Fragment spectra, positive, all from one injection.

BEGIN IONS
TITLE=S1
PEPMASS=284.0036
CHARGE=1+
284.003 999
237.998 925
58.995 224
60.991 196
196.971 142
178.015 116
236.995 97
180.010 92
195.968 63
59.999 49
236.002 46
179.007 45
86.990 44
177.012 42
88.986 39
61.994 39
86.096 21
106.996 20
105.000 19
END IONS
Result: No confident match or formula. Retention 146 s.

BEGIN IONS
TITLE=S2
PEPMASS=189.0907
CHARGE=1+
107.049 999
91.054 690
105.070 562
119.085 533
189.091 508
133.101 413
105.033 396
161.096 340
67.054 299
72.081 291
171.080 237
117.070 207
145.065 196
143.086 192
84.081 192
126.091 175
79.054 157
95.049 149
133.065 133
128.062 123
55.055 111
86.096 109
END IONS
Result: Level 4: C12H13O2+. Retention 153 s.
Assigned peaks: 55.055 = C4H7+; 67.054 = C5H7+; 79.054 = C6H7+; 91.054 = C7H7+ loss of C5H6O2; 95.049 = C6H7O+ loss of C6H6O; 105.033 = C7H5O+ loss of C5H8O; 105.070 = C8H9+ loss of C4H4O2; 107.049 = C7H7O+ loss of C5H6O; 117.070 = C9H9+ loss of C3H4O2; 119.085 = C9H11+ loss of C3H2O2; 128.062 = C10H8+•; 133.065 = C9H9O+ loss of C3H4O; 133.101 = C10H13+ loss of C2O2; 143.086 = C11H11+ loss of CH2O2; 145.065 = C10H9O+ loss of C2H4O; 161.096 = C11H13O+ loss of CO; 171.080 = C12H11O+ loss of H2O; 189.091 = precursor

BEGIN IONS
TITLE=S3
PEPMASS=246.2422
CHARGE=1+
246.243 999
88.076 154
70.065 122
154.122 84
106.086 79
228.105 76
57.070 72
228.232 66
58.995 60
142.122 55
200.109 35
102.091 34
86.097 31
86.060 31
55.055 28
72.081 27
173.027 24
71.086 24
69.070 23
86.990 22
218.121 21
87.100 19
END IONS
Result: The ion is C14H32NO2+. Estimated probability 1.00. Retention 154 s.
Assigned peaks: 55.055 = C4H7+; 57.070 = C4H9+; 69.070 = C5H9+; 71.086 = C5H11+; 228.232 = C14H30NO+ loss of H2O; 246.243 = precursor

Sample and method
Organism or sample type: Mus musculus
MS platform: Q Exactive
Run details: distance from anus: 35 cm; time: 12 days post infection; setting: jejunum; material: small intestine tissue; health: Chagas disease; method: C8 reverse phase, positive mode, Q Exactive ddMS2; treatment: Trypanosoma cruzi infection
Data set: Mice GIMap Small-Intestine Positive
MassIVE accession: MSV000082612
